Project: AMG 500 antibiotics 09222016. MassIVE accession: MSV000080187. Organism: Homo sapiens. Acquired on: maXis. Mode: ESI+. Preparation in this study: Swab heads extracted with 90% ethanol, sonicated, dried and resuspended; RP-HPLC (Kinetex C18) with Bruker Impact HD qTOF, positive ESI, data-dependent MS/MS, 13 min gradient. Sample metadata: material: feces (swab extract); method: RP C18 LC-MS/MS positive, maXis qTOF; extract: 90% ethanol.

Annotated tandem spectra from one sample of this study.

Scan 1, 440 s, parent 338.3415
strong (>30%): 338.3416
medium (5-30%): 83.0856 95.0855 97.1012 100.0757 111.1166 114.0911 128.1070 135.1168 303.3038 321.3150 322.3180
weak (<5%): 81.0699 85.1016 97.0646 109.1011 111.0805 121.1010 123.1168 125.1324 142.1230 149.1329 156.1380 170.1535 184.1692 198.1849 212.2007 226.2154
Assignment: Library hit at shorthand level: FA 22:1 amide | C22H43NO | [M+H]+. (fatty acid amide).
Fragment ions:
- 338.3416 precursor
- 321.3150 C22H41O+ (NH3 lost)
- 303.3038 C22H39+ (H2O + NH3 lost)
- 226.2154 C14H28NO+
- 212.2007 C13H26NO+
- 198.1849 C12H24NO+
- 184.1692 C11H22NO+
- 170.1535 C10H20NO+
- 156.1380 C9H18NO+
- 149.1329 C11H17+
- 142.1230 C8H16NO+
- 135.1168 C10H15+
- 128.1070 C7H14NO+
- 125.1324 C9H17+
- 123.1168 C9H15+
- 121.1010 C9H13+
- 114.0911 C6H12NO+
- 111.1166 C8H15+
- 111.0805 C7H11O+
- 109.1011 C8H13+
- 100.0757 C5H10NO+
- 97.1012 C7H13+
- 97.0646 C6H9O+
- 95.0855 C7H11+
- 85.1016 C6H13+
- 83.0856 C6H11+
- 81.0699 C6H9+

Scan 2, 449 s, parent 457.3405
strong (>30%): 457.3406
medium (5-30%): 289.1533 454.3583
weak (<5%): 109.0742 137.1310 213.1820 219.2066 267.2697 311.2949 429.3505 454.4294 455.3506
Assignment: No confident match or formula.

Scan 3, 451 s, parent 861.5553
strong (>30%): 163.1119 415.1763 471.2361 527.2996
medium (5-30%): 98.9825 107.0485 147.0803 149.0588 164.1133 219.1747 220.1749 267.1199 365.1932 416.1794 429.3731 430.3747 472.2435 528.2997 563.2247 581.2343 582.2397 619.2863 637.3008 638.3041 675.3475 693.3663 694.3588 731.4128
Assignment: No annotation.

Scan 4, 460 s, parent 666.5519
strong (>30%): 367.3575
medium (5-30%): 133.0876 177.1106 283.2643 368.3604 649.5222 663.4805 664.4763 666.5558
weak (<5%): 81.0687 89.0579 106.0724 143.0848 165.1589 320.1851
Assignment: Unknown.

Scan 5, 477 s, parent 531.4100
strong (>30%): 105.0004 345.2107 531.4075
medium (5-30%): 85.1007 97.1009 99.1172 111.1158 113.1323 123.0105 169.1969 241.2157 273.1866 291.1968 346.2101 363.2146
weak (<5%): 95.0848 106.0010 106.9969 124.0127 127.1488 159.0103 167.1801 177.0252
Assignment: Level 2: C30H58O5S | [M+H]+ | CCCCCCCCCCCCOC(=O)CCSCCC(=O)OCCCCCCC(O)CCCCC Branching and double-bond position are not determined by this spectrum. Class: Carboxylic acids and derivatives.
Fragment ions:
- 531.4075 precursor
- 241.2157 C15H29O2+
- 167.1801 C12H23+
- 159.0103 C6H7O3S+
- 127.1488 C9H19+
- 123.0105 C3H7O3S+
- 113.1323 C8H17+
- 111.1158 C8H15+
- 105.0004 C3H5O2S+
- 99.1172 C7H15+
- 97.1009 C7H13+
- 85.1007 C6H13+

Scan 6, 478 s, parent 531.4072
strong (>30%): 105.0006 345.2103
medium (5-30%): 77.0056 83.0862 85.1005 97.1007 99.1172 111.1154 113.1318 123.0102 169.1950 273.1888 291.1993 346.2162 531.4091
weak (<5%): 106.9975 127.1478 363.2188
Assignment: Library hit: CCCCCCCCCCCCOC(=O)CCSCCC(=O)OCCCCCCC(O)CCCCC; C30H58O5S; [M+H]+. Branching and double-bond position are not determined by this spectrum. Compound class: Carboxylic acids and derivatives.
Fragment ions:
- 531.4091 precursor
- 363.2188 C18H35O5S+
- 345.2103 C18H33O4S+
- 291.1993 C15H31O3S+
- 273.1888 C15H29O2S+
- 169.1950 C12H25+
- 127.1478 C9H19+
- 123.0102 C3H7O3S+
- 113.1318 C8H17+
- 105.0006 C3H5O2S+
- 99.1172 C7H15+
- 97.1007 C7H13+
- 85.1005 C6H13+
- 83.0862 C6H11+
- 77.0056 C2H5OS+

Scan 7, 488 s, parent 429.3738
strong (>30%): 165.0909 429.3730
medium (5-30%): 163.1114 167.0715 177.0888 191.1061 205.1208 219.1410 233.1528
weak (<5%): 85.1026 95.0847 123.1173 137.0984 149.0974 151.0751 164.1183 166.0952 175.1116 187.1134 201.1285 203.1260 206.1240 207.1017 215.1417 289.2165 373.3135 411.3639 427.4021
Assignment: Ion formula C29H49O2+; adduct and structure open. Likely class: Prenol lipids. (p = 0.99).
Fragment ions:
- 429.3730 precursor
- 233.1528 C15H21O2+
- 191.1061 C12H15O2+
- 175.1116 C12H15O+
- 165.0909 C10H13O2+
- 163.1114 C11H15O+
- 151.0751 C9H11O2+
- 95.0847 C7H11+
Chance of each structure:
- Cc1c(C)c2c(c(C)c1O)C=CC(C)(CCCC(C)CCCC(C)CCCC(C)C)O2 as [M+H]+ 0.12
- Tocopherylquinone, CC1=C(C)C(=O)C(CCC(C)(O)CCCC(C)CCCC(C)CCCC(C)C)=C(C)C1=O as [M+H-H2O]+ 0.09
- Cc1c(C)c2c(c(C)c1O)CCC(C)(CCCC(C)CCCC(C)CCCC(C)(C)O)O2 as [M+H-H2O]+ 0.04
- 13-hydroxy-alpha-tocopherol, Cc1c(C)c2c(c(C)c1O)CCC(C)(CCCC(C)CCCC(C)CCCC(C)CO)O2 as [M+H-H2O]+ 0.03
- none of these 0.72

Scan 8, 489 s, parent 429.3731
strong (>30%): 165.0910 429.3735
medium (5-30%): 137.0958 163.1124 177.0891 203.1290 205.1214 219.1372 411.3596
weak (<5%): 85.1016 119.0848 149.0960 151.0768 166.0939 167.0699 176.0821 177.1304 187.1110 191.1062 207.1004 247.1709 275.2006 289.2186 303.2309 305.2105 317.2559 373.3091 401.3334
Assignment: Ion formula C29H49O2+; adduct and structure open. Likely class: Prenol lipids. (p = 0.98).
Fragment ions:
- 429.3735 precursor
- 303.2309 C20H31O2+
- 219.1372 C14H19O2+
- 205.1214 C13H17O2+
- 191.1062 C12H15O2+
- 187.1110 C13H15O+
- 165.0910 C10H13O2+
- 163.1124 C11H15O+
- 149.0960 C10H13O+
- 137.0958 C9H13O+
- 119.0848 C9H11+
Chance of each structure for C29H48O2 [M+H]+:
- Cc1c(C)c2c(c(C)c1O)CCC(C)(C=CCC(C)CCCC(C)CCCC(C)C)O2 0.26
- none of these 0.74

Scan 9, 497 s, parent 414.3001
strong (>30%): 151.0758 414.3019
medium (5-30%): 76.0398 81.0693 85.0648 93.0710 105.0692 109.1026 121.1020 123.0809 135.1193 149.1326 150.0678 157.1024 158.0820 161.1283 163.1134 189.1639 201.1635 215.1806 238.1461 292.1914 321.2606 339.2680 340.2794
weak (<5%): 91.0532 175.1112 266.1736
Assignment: Ion formula C26H40NO3+; adduct and structure open. (p = 0.99).
Fragment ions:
- 414.3019 precursor
- 339.2680 C24H35O+ (C2H5NO2 lost)
- 292.1914 C17H26NO3+
- 201.1635 C15H21+
- 189.1639 C14H21+
- 175.1112 C12H15O+
- 158.0820 C7H12NO3+
- 151.0758 C9H11O2+
- 150.0678 C9H10O2+•
- 149.1326 C11H17+
- 123.0809 C8H11O+
- 121.1020 C9H13+
- 105.0692 C8H9+
- 91.0532 C7H7+
- 85.0648 C5H9O+
- 81.0693 C6H9+
- 76.0398 C2H6NO2+

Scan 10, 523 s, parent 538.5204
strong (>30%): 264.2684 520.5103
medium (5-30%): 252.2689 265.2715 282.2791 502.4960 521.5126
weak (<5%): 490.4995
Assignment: Fragments are those of a ceramide. Mass fits Cer 18:1;O2/16:0, C34H67NO3, as [M+H]+. Double-bond positions are not determined.
Fragment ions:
- 520.5103 C34H66NO2+ (H2O lost)
- 282.2791 C18H36NO+
- 264.2684 C18H34N+
- 252.2689 C17H34N+

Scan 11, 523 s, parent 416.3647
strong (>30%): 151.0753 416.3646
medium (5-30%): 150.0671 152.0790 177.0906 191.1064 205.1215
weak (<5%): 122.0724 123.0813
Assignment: Unassigned.

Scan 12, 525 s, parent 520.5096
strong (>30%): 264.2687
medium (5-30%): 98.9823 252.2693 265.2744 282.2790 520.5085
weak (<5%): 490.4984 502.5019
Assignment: Ion formula C34H66NO2+; adduct and structure open. Likely class: Sphingolipids. (p = 1.00).
Fragment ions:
- 520.5085 precursor
- 282.2790 C18H36NO+
- 264.2687 C18H34N+
- 252.2693 C17H34N+
